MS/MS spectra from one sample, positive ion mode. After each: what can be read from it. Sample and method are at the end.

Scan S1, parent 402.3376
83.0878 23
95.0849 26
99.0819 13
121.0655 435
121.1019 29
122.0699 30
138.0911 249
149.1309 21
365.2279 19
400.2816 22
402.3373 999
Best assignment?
C26H44NO2+; most likely C26H43NO2 as [M+H]+. No structure assigned. Class: Phenols. Estimated probability 0.90. RT = 7.4 min.
Peaks:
  402.3373 C26H44NO2+ (precursor)
  138.0911 C8H12NO+
  121.1019 C9H13+
  121.0655 C8H9O+
  95.0849 C7H11+

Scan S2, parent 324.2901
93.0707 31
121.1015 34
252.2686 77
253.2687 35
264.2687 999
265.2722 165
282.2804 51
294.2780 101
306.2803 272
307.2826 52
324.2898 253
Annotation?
Ion formula C20H38NO2+; adduct and structure open. Class: Sphingolipids. Estimated probability 1.00. RT = 6.4 min.
Peaks:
  324.2898 C20H38NO2+ (precursor)
  306.2803 C20H36NO+
  282.2804 C18H36NO+
  264.2687 C18H34N+
  252.2686 C17H34N+

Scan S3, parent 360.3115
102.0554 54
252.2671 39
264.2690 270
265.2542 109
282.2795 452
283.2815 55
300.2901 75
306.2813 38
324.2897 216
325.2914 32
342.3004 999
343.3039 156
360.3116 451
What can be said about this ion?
Level 3: C20H41NO4 | [M+H]+ | Cer 20:0;O3 or isomer. Class: ceramide. RT = 6.0 min.
Peaks:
  360.3116 C20H42NO4+ (precursor)
  342.3004 C20H40NO3+
  324.2897 C20H38NO2+
  300.2901 C18H38NO2+
  282.2795 C18H36NO+
  264.2690 C18H34N+
  102.0554 C4H8NO2+

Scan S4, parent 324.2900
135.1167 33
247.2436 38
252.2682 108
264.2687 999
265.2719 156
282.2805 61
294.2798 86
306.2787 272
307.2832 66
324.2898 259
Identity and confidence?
Ion formula C20H38NO2+; adduct and structure open. Class: Sphingolipids. Estimated probability 1.00. RT = 6.3 min.
Peaks:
  324.2898 C20H38NO2+ (precursor)
  306.2787 C20H36NO+
  294.2798 C19H36NO+
  282.2805 C18H36NO+
  264.2687 C18H34N+
  252.2682 C17H34N+

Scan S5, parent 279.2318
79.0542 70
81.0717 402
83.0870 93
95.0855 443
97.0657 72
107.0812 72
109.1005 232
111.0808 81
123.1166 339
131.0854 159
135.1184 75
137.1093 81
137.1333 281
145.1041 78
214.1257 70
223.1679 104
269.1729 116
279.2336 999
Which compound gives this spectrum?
Ion formula C18H31O2+; adduct and structure open. Estimated probability 1.00. RT = 6.9 min.
Peaks:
  279.2336 C18H31O2+ (precursor)
  137.1333 C10H17+
  131.0854 C10H11+
  123.1166 C9H15+
  111.0808 C7H11O+
  109.1005 C8H13+
  97.0657 C6H9O+
  95.0855 C7H11+
  79.0542 C6H7+

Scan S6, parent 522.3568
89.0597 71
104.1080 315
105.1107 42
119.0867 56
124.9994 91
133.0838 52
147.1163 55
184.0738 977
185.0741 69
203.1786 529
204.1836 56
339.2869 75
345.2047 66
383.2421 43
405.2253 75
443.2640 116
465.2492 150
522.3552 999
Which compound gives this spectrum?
lysophosphatidylcholine; LPC 18:1; C26H52NO7P; [M+H]+. Double-bond position and branching are not determined. RT = 6.0 min.
Peaks:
  522.3552 C26H53NO7P+ (precursor)
  345.2047 C14H34O7P+
  184.0738 C5H15NO4P+
  147.1163 C11H15+
  124.9994 C2H6O4P+
  119.0867 C9H11+
  104.1080 C5H14NO+

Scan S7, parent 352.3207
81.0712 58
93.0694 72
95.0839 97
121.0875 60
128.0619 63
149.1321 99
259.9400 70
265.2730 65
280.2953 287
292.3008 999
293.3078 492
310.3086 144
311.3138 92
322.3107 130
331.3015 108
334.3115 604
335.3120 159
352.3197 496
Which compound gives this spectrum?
Ion formula C22H42NO2+; adduct and structure open. Estimated probability 0.97. RT = 7.0 min.
Peaks:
  352.3197 C22H42NO2+ (precursor)
  334.3115 C22H40NO+
  322.3107 C21H40NO+
  292.3008 C20H38N+
  149.1321 C11H17+
  93.0694 C7H9+

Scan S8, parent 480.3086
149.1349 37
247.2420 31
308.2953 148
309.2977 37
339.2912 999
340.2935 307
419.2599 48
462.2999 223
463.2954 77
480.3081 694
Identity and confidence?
[M+H]+ of LPE 18:1, C23H46NO7P (rule-based lipid annotation). Double-bond position and branching are not determined. RT = 6.0 min.
Peaks:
  480.3081 C23H47NO7P+ (precursor)
  462.2999 C23H45NO6P+
  339.2912 C21H39O3+
  308.2953 C20H38NO+

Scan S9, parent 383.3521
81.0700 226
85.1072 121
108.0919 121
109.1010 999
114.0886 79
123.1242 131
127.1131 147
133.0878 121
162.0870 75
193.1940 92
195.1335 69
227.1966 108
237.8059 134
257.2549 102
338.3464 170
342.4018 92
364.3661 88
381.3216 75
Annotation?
Ion formula C24H47O3+; adduct and structure open. Estimated probability 0.93. RT = 7.8 min.
Peaks:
  109.1010 C8H13+
  81.0700 C6H9+

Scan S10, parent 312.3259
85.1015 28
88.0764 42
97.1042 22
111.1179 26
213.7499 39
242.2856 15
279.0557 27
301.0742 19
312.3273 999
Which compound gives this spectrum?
Ion formula C20H42NO+; adduct and structure open. Estimated probability 0.93. RT = 8.0 min.
Peaks:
  312.3273 C20H42NO+ (precursor)
  242.2856 C16H36N+
  111.1179 C8H15+
  88.0764 C4H10NO+
  85.1015 C6H13+
Candidates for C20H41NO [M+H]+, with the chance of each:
  4-hexadecylmorpholine, CCCCCCCCCCCCCCCCN1CCOCC1: 20%
  Icosanamide, CCCCCCCCCCCCCCCCCCCC(N)=O: 12%
  N-(3-hexyldecyl)-2-methylpropanamide, CCCCCCCC(CCCCCC)CCNC(=O)C(C)C: 5%
  not listed: 63%

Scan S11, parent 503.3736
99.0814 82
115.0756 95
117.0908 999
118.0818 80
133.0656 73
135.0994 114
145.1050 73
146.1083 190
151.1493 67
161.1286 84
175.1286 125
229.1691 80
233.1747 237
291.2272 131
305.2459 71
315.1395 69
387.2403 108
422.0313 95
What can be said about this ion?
Ion formula C31H51O5+; adduct and structure open. Estimated probability 0.91. RT = 6.8 min.
Peaks:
  233.1747 C12H25O4+
  151.1493 C11H19+
  146.1083 C11H14+•
  133.0656 C9H9O+
  117.0908 C6H13O2+
  115.0756 C6H11O2+
  99.0814 C6H11O+

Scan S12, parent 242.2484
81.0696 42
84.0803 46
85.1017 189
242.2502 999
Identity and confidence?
Ion formula C15H32NO+; adduct and structure open. Estimated probability 0.96. RT = 7.5 min.
Peaks:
  242.2502 C15H32NO+ (precursor)
  85.1017 C6H13+
  84.0803 C5H10N+
  81.0696 C6H9+

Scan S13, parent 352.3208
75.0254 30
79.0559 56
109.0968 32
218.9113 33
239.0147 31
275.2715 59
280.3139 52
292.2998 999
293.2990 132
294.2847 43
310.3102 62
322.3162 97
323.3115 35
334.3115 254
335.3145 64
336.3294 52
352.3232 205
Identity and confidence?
Ion formula C22H42NO2+; adduct and structure open. Estimated probability 0.99. RT = 7.0 min.
Peaks:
  352.3232 C22H42NO2+ (precursor)
  334.3115 C22H40NO+
  310.3102 C20H40NO+
  292.2998 C20H38N+

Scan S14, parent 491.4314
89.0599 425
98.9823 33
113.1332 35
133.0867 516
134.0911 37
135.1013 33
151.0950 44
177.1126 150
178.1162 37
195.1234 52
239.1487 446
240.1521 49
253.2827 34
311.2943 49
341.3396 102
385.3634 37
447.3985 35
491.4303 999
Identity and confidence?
C28H59O6+; most likely C28H58O6 as [M+H]+. No structure assigned. Class: Organooxygen compounds. Estimated probability 0.96. RT = 8.5 min.
Peaks:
  491.4303 C28H59O6+ (precursor)
  239.1487 C10H23O6+
  195.1234 C8H19O5+
  135.1013 C6H15O3+
  113.1332 C8H17+
Candidates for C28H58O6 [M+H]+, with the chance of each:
  2-[2-[2-[2-(2-octadecoxyethoxy)ethoxy]ethoxy]ethoxy]ethanol, CCCCCCCCCCCCCCCCCCOCCOCCOCCOCCOCCO: 46%
  not listed: 54%

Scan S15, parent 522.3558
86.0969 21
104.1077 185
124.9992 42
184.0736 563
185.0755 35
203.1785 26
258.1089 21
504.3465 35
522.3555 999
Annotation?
Lipid: LPC 18:1 (C26H52NO7P, [M+H]+). RT = 6.0 min.
Peaks:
  522.3555 C26H53NO7P+ (precursor)
  504.3465 C26H51NO6P+
  184.0736 C5H15NO4P+
  124.9992 C2H6O4P+
  104.1077 C5H14NO+

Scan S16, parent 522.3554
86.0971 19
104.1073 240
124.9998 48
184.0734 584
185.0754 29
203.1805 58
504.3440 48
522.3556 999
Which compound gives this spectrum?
Lipid: LPC 18:1 (C26H52NO7P, [M+H]+). RT = 6.0 min.
Peaks:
  522.3556 C26H53NO7P+ (precursor)
  504.3440 C26H51NO6P+
  203.1805 C15H23+
  184.0734 C5H15NO4P+
  124.9998 C2H6O4P+
  104.1073 C5H14NO+

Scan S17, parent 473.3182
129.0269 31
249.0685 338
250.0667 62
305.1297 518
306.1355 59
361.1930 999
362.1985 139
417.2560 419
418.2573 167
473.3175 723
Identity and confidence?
C29H46O3P+; most likely C29H45O3P as [M+H]+. No structure assigned. Class: Benzene and substituted derivatives. Estimated probability 0.92. RT = 8.4 min.
Peaks:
  473.3175 C29H46O3P+ (precursor)
  417.2560 C25H38O3P+
  361.1930 C21H30O3P+
  305.1297 C17H22O3P+
  249.0685 C13H14O3P+
Candidates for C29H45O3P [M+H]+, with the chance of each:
  CC(C)(C)c1ccc(OP(C)(=O)Oc2ccc(C(C)(C)C)cc2C(C)(C)C)c(C(C)(C)C)c1: 25%
  bis(2,4-ditert-butylphenyl) methyl phosphite, COP(Oc1ccc(C(C)(C)C)cc1C(C)(C)C)Oc1ccc(C(C)(C)C)cc1C(C)(C)C: 14%
  Cc1cc(C(C)(C)C)c(OP(O)Oc2ccc(C(C)(C)C)cc2C(C)(C)C)c(C(C)(C)C)c1: 11%
  not listed: 50%

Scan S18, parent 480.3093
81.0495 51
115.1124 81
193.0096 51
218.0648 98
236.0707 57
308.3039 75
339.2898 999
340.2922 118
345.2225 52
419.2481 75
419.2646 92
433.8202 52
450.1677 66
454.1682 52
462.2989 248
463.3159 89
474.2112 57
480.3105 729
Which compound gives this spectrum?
lysophosphatidylethanolamine; LPE 18:1; C23H46NO7P; [M+H]+. The chain is known only by its carbons and double bonds. RT = 6.0 min.
Peaks:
  480.3105 C23H47NO7P+ (precursor)
  462.2989 C23H45NO6P+
  339.2898 C21H39O3+
  115.1124 C7H15O+

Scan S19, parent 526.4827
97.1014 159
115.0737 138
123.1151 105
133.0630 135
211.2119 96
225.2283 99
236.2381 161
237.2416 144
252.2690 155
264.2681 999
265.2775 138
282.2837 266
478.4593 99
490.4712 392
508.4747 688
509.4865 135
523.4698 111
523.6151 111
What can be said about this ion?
Ion formula C32H64NO4+; adduct and structure open. Class: Sphingolipids. Estimated probability 0.96. RT = 9.0 min.
Peaks:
  508.4747 C32H62NO3+
  264.2681 C18H34N+
  252.2690 C17H34N+
  236.2381 C16H30N+
  97.1014 C7H13+

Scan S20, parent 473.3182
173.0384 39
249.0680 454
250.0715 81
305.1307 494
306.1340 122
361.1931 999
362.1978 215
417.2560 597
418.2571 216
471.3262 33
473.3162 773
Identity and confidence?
C29H46O3P+; most likely C29H45O3P as [M+H]+. No structure assigned. Class: Benzene and substituted derivatives. Estimated probability 0.94. RT = 8.3 min.
Peaks:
  473.3162 C29H46O3P+ (precursor)
  417.2560 C25H38O3P+
  361.1931 C21H30O3P+
  305.1307 C17H22O3P+
  249.0680 C13H14O3P+
Candidates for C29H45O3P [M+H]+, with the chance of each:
  CC(C)(C)c1ccc(OP(C)(=O)Oc2ccc(C(C)(C)C)cc2C(C)(C)C)c(C(C)(C)C)c1: 25%
  bis(2,4-ditert-butylphenyl) methyl phosphite, COP(Oc1ccc(C(C)(C)C)cc1C(C)(C)C)Oc1ccc(C(C)(C)C)cc1C(C)(C)C: 14%
  Cc1cc(C(C)(C)C)c(OP(O)Oc2ccc(C(C)(C)C)cc2C(C)(C)C)c(C(C)(C)C)c1: 11%
  not listed: 50%

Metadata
Species: Homo sapiens
Mass spectrometer: maXis
Study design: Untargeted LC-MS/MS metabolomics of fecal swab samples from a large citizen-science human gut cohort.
Clinical group: healthy
Extract: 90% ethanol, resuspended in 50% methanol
Material: feces
Dataset: AmericanGut3K dataset
Keywords: Fecal
